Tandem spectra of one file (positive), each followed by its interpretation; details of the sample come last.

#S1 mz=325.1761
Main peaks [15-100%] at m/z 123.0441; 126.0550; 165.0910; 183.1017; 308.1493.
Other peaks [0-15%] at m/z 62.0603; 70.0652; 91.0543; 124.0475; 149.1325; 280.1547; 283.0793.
Best ion formula, uncertain: C16H25N2O5+. Another ion of the same compound would help confirm this. Retention 4.5 min.
Assigned peaks: 62.0603: C2H8NO+; 70.0652: C4H8N+; 91.0543: C7H7+; 123.0441: C7H7O2+; 126.0550: C6H8NO2+; 149.1325: C11H17+; 165.0910: C10H13O2+; 183.1017: C10H15O3+; 280.1547: C15H22NO4+ loss of CH3NO; 308.1493: C16H22NO5+ loss of NH3

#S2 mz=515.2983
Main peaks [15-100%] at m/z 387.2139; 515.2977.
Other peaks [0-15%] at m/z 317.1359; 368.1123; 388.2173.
Ion C28H44NaO7+, likely [M+Na]+ of C28H44O7; structure open. Retention 4.3 min.
Assigned peaks: 317.1359: C16H22NaO5+; 387.2139: C21H32NaO5+; 515.2977: precursor

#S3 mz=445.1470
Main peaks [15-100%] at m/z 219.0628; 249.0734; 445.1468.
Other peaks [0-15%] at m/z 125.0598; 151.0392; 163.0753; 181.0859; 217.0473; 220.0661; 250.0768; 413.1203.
Ion C21H26NaO9+, likely [M+Na]+ of C21H26O9; structure open. Retention 3.9 min.
Assigned peaks: 125.0598: C7H9O2+; 151.0392: C8H7O3+; 163.0753: C10H11O2+; 181.0859: C10H13O3+; 217.0473: C10H10NaO4+; 219.0628: C10H12NaO4+; 249.0734: C11H14NaO5+; 413.1203: C20H22NaO8+ loss of CH4O; 445.1468: precursor

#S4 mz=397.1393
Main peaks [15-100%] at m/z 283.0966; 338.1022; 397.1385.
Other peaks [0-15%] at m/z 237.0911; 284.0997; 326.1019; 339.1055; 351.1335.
Best ion formula, uncertain: C21H21N2O6+. Retention 4.2 min.
Assigned peaks: 237.0911: C16H13O2+; 283.0966: C17H15O4+; 326.1019: C18H16NO5+ loss of C3H5NO; 338.1022: C19H16NO5+ loss of C2H5NO; 351.1335: C20H19N2O4+ loss of CH2O2; 397.1385: precursor

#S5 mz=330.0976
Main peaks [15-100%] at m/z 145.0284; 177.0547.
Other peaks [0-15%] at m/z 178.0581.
The ion is C17H16NO6+. Class: Cinnamic acids and derivatives. Retention 4.0 min.
Assigned peaks: 145.0284: C9H5O2+; 177.0547: C10H9O3+

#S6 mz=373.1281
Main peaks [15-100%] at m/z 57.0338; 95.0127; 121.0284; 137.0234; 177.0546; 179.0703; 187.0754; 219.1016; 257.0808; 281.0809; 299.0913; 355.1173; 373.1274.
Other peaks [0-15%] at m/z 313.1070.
Best ion formula, uncertain: C20H21O7+. Retention 4.0 min.
Assigned peaks: 57.0338: C3H5O+; 95.0127: C5H3O2+; 121.0284: C7H5O2+; 137.0234: C7H5O3+; 177.0546: C10H9O3+; 179.0703: C10H11O3+; 187.0754: C12H11O2+; 219.1016: C13H15O3+; 257.0808: C15H13O4+; 281.0809: C17H13O4+ loss of C3H8O3; 299.0913: C17H15O5+ loss of C3H6O2; 313.1070: C18H17O5+ loss of C2H4O2; 355.1173: C20H19O6+ loss of H2O; 373.1274: precursor

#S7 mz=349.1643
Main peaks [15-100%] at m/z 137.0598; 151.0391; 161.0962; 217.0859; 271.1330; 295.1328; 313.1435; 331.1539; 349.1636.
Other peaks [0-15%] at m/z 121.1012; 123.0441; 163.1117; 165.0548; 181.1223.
Ion C19H25O6+, likely [M+H]+ of C19H24O6; structure open. Retention 4.2 min.
Assigned peaks: 121.1012: C9H13+; 123.0441: C7H7O2+; 137.0598: C8H9O2+; 151.0391: C8H7O3+; 161.0962: C11H13O+; 163.1117: C11H15O+; 165.0548: C9H9O3+; 181.1223: C11H17O2+; 217.0859: C13H13O3+; 271.1330: C17H19O3+ loss of C2H6O3; 295.1328: C19H19O3+ loss of 3 H2O; 313.1435: C19H21O4+ loss of 2 H2O; 331.1539: C19H23O5+ loss of H2O; 349.1636: precursor

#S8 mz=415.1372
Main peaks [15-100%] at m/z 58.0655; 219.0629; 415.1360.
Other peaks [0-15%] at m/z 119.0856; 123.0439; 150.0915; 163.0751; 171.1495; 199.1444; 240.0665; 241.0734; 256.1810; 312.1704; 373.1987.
The ion is C20H24NaO8+. Retention 4.0 min.
Assigned peaks: 119.0856: C9H11+; 123.0439: C7H7O2+; 163.0751: C10H11O2+; 219.0629: C10H12NaO4+; 415.1360: precursor

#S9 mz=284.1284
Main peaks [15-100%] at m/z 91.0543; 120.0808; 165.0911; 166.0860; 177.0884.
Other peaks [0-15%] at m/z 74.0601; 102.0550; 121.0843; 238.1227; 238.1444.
C17H17NO3, [M+H]+: O=C(Cc1ccccc1)NC(Cc1ccccc1)C(=O)O or an isomer (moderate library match). Retention 4.5 min.
Assigned peaks: 91.0543: C7H7+; 120.0808: C8H10N+; 166.0860: C9H12NO2+; 238.1227: C16H16NO+ loss of CH2O2

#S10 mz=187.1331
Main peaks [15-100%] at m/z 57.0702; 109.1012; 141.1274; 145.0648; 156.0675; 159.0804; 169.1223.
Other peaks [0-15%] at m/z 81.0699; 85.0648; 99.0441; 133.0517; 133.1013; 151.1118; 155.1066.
Ion C10H19O3+, likely [M+H]+ of C10H18O3; structure open. Retention 4.0 min.
Assigned peaks: 57.0702: C4H9+; 81.0699: C6H9+; 85.0648: C5H9O+; 99.0441: C5H7O2+ loss of C5H12O; 109.1012: C8H13+ loss of C2H6O3; 133.1013: C10H13+ loss of 3 H2O; 141.1274: C9H17O+ loss of CH2O2; 151.1118: C10H15O+ loss of 2 H2O; 155.1066: C9H15O2+ loss of CH4O; 169.1223: C10H17O2+ loss of H2O

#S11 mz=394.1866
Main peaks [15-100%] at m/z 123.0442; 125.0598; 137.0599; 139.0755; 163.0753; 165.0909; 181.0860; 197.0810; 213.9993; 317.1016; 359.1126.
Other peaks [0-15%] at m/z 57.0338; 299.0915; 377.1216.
The ion is C20H28NO7+. Retention 4.2 min.
Assigned peaks: 57.0338: C3H5O+; 123.0442: C7H7O2+; 125.0598: C7H9O2+; 137.0599: C8H9O2+; 139.0755: C8H11O2+; 163.0753: C10H11O2+; 165.0909: C10H13O2+; 181.0860: C10H13O3+; 197.0810: C10H13O4+; 213.9993: C7H4NO7+; 299.0915: C17H15O5+ loss of C3H13NO2; 317.1016: C17H17O6+ loss of C3H11NO

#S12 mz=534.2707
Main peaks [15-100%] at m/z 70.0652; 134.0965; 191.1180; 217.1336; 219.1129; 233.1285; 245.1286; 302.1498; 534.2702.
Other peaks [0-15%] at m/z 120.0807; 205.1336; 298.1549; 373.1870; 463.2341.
Ion C29H36N5O5+, likely [M+H]+ of C29H35N5O5; structure open. Retention 4.4 min.
Structure candidates for C29H35N5O5 [M+H]+, most likely first: CC1NC(=O)C(Cc2ccccc2)N(C)C(=O)CNC(=O)C(Cc2ccccc2)NC(=O)C2CCCN2C1=O (in silico) 20%; something else 80%
Assigned peaks: 70.0652: C4H8N+; 120.0807: C8H10N+; 134.0965: C9H12N+; 191.1180: C11H15N2O+; 205.1336: C12H17N2O+; 217.1336: C13H17N2O+; 219.1129: C12H15N2O2+; 233.1285: C13H17N2O2+; 245.1286: C14H17N2O2+; 298.1549: C17H20N3O2+; 302.1498: C16H20N3O3+; 373.1870: C19H25N4O4+; 463.2341: C26H31N4O4+ loss of C3H5NO; 534.2702: precursor

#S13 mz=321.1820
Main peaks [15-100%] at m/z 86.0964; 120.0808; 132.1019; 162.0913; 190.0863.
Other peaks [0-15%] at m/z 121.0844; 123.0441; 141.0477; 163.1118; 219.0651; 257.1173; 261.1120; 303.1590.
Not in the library, but it fragments like acetyl-phenylalanylvaline (CC(=O)NC(Cc1ccccc1)C(=O)NC(C(=O)O)C(C)C) offset by +14.0157 = +CH2. 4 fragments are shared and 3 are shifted. Likely C17H24N2O4, observed as [M+H]+. Most simply one more CH2 (methylated form or homolog), position undetermined. Treat the relationship as a lead only. Retention 4.3 min.
Assigned peaks: 86.0964: C5H12N+; 120.0808: C8H10N+; 132.1019: C6H14NO2+; 162.0913: C10H12NO+; 190.0863: C11H12NO2+

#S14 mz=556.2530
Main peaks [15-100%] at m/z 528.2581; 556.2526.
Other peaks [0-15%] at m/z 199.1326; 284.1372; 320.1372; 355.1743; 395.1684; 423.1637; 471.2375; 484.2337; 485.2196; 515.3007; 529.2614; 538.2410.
Ion C29H35N5NaO5+, likely [M+Na]+ of C29H35N5O5; structure open. Retention 4.4 min.
Assigned peaks: 199.1326: C11H19O3+; 284.1372: C14H19N3NaO2+; 320.1372: C17H19N3NaO2+; 355.1743: C17H24N4NaO3+; 395.1684: C19H24N4NaO4+; 423.1637: C20H24N4NaO5+; 471.2375: C26H32N4NaO3+ loss of C3H3NO2; 485.2196: C28H29N4O4+ loss of CH6NNaO; 528.2581: C28H35N5NaO4+ loss of CO; 556.2526: precursor

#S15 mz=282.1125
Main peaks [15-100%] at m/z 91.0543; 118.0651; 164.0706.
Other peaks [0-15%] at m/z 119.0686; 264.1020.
Ion C17H16NO3+, likely [M+H]+ of C17H15NO3; structure open. Retention 4.5 min.
Structure candidates for C17H15NO3 [M+H]+, most likely first: O=C(Cc1ccccc1)NC(=Cc1ccccc1)C(=O)O (in silico) 17%; something else 83%
Assigned peaks: 91.0543: C7H7+; 118.0651: C8H8N+; 164.0706: C9H10NO2+; 264.1020: C17H14NO2+ loss of H2O

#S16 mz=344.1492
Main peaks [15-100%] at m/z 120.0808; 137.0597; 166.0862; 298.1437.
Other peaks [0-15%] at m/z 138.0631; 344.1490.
Ion C19H22NO5+, likely [M+H]+ of C19H21NO5; structure open. Retention 4.0 min.
Assigned peaks: 120.0808: C8H10N+; 137.0597: C8H9O2+; 166.0862: C9H12NO2+; 298.1437: C18H20NO3+ loss of CH2O2; 344.1490: precursor

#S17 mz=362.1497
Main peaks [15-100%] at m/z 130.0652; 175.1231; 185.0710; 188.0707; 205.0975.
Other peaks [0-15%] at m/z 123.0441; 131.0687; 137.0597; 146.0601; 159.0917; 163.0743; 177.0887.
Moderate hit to Indole-3-acetyl-L-tryptophan, O=C(Cc1c[nH]c2ccccc12)NC(Cc1c[nH]c2ccccc12)C(=O)O; C21H19N3O3 as [M+H]+. The formula is firmer than the structure. Retention 4.5 min.
Assigned peaks: 130.0652: C9H8N+; 146.0601: C9H8NO+; 159.0917: C10H11N2+; 185.0710: C11H9N2O+; 188.0707: C11H10NO2+; 205.0975: C11H13N2O2+

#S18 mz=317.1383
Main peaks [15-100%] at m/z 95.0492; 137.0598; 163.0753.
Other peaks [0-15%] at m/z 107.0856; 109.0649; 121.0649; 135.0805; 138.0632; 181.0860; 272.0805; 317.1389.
The ion is C18H21O5+. Retention 4.5 min.
Assigned peaks: 95.0492: C6H7O+; 107.0856: C8H11+; 109.0649: C7H9O+; 121.0649: C8H9O+; 135.0805: C9H11O+; 137.0598: C8H9O2+; 163.0753: C10H11O2+; 181.0860: C10H13O3+; 317.1389: precursor

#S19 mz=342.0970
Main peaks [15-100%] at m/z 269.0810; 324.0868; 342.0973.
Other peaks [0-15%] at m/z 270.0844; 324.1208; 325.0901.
Best ion formula, uncertain: C18H16NO6+. Retention 4.3 min.
Assigned peaks: 269.0810: C16H13O4+ loss of C2H3NO2; 324.0868: C18H14NO5+ loss of H2O; 342.0973: precursor

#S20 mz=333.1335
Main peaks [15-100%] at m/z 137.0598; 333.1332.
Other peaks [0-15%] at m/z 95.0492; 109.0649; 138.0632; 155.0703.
Ion C18H21O6+, likely [M+H]+ of C18H20O6; structure open. Retention 4.1 min.
Assigned peaks: 95.0492: C6H7O+; 109.0649: C7H9O+; 137.0598: C8H9O2+; 155.0703: C8H11O3+; 333.1332: precursor

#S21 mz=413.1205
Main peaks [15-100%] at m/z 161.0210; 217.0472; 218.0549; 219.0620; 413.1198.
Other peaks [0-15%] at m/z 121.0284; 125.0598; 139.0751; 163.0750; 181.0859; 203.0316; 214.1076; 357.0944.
The ion is C20H22NaO8+. Retention 4.0 min.
Assigned peaks: 121.0284: C7H5O2+; 125.0598: C7H9O2+; 139.0751: C8H11O2+; 161.0210: C7H6NaO3+; 163.0750: C10H11O2+; 181.0859: C10H13O3+; 203.0316: C9H8NaO4+; 217.0472: C10H10NaO4+; 218.0549: C10H11NaO4+•; 219.0620: C10H12NaO4+; 357.0944: C17H18NaO7+ loss of C3H4O; 413.1198: precursor

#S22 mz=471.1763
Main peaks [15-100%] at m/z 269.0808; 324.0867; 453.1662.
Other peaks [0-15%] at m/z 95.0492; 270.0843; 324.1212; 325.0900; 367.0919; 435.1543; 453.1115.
Best ion formula, uncertain: C24H27N2O8+. Retention 4.5 min.
Assigned peaks: 95.0492: C6H7O+; 269.0808: C16H13O4+; 324.0867: C18H14NO5+; 367.0919: C19H15N2O6+; 435.1543: C24H23N2O6+ loss of 2 H2O; 453.1662: C24H25N2O7+ loss of H2O

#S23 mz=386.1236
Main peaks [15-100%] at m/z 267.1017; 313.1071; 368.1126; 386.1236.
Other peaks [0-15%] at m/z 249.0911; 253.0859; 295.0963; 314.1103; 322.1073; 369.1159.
Best ion formula, uncertain: C20H20NO7+. Retention 4.0 min.
Assigned peaks: 249.0911: C17H13O2+; 253.0859: C16H13O3+; 267.1017: C17H15O3+; 295.0963: C18H15O4+ loss of C2H5NO3; 313.1071: C18H17O5+ loss of C2H3NO2; 322.1073: C19H16NO4+ loss of CH2O2 + H2O; 368.1126: C20H18NO6+ loss of H2O; 386.1236: precursor

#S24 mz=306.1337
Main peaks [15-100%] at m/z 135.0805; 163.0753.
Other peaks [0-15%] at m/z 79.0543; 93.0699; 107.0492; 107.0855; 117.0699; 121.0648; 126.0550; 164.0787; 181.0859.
The ion is C16H20NO5+. Retention 4.4 min.
Assigned peaks: 79.0543: C6H7+; 93.0699: C7H9+; 107.0492: C7H7O+; 107.0855: C8H11+; 117.0699: C9H9+; 121.0648: C8H9O+; 126.0550: C6H8NO2+; 135.0805: C9H11O+; 163.0753: C10H11O2+; 181.0859: C10H13O3+

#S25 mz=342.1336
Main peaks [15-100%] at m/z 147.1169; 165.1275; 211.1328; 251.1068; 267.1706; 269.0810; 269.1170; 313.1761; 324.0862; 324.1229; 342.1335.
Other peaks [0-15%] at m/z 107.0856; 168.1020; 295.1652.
Ion C19H20NO5+, likely [M+H]+ of C19H19NO5; structure open. Retention 4.2 min.
Assigned peaks: 107.0856: C8H11+; 147.1169: C11H15+; 168.1020: C9H14NO2+; 251.1068: C17H15O2+ loss of C2H5NO3; 269.0810: C16H13O4+ loss of C3H7NO; 269.1170: C17H17O3+ loss of C2H3NO2; 324.1229: C19H18NO4+ loss of H2O; 342.1335: precursor

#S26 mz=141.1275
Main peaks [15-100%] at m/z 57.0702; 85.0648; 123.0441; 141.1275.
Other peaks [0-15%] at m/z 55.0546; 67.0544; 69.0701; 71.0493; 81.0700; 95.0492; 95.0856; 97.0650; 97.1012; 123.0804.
The ion is C9H17O+. Retention 4.2 min.
Assigned peaks: 55.0546: C4H7+ loss of C5H10O; 57.0702: C4H9+ loss of C5H8O; 67.0544: C5H7+ loss of C4H10O; 69.0701: C5H9+ loss of C4H8O; 71.0493: C4H7O+ loss of C5H10; 81.0700: C6H9+ loss of C3H8O; 85.0648: C5H9O+ loss of C4H8; 95.0856: C7H11+ loss of C2H6O; 97.0650: C6H9O+ loss of C3H8; 97.1012: C7H13+ loss of C2H4O; 141.1275: precursor

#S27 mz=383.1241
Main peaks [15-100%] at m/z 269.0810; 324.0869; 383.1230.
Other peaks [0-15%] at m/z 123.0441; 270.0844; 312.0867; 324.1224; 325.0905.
Ion C20H19N2O6+; neutral C20H18N2O6, RDBE 13; structure open. Retention 4.2 min.
Assigned peaks: 123.0441: C7H7O2+; 269.0810: C16H13O4+; 312.0867: C17H14NO5+ loss of C3H5NO; 324.0869: C18H14NO5+ loss of C2H5NO; 324.1224: C19H18NO4+ loss of CHNO2; 383.1230: precursor

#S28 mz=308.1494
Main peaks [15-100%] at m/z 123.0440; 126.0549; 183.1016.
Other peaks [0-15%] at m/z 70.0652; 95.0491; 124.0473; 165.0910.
The ion is C16H22NO5+. Retention 4.5 min.
Assigned peaks: 70.0652: C4H8N+; 95.0491: C6H7O+; 123.0440: C7H7O2+; 126.0549: C6H8NO2+; 165.0910: C10H13O2+; 183.1016: C10H15O3+

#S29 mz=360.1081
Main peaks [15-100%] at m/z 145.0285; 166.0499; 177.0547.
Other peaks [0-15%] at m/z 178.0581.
The ion is C18H18NO7+. Retention 4.1 min.
Assigned peaks: 145.0285: C9H5O2+; 166.0499: C8H8NO3+; 177.0547: C10H9O3+

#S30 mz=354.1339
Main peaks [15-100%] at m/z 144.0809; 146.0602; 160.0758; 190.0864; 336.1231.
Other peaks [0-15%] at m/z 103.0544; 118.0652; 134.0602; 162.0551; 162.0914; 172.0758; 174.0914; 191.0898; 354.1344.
The ion is C20H20NO5+. Retention 4.2 min.
Assigned peaks: 103.0544: C8H7+; 118.0652: C8H8N+; 134.0602: C8H8NO+; 144.0809: C10H10N+; 146.0602: C9H8NO+; 160.0758: C10H10NO+; 162.0551: C9H8NO2+; 162.0914: C10H12NO+; 172.0758: C11H10NO+; 174.0914: C11H12NO+; 190.0864: C11H12NO2+; 336.1231: C20H18NO4+ loss of H2O; 354.1344: precursor

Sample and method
Source: Alternaria
MS platform: Q Exactive
Method: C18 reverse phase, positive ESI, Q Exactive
Extract: ethyl acetate
Material: fungal culture extract
Time: 3 weeks
Study: Chemical and Genetic Fungal Diversity
Accession: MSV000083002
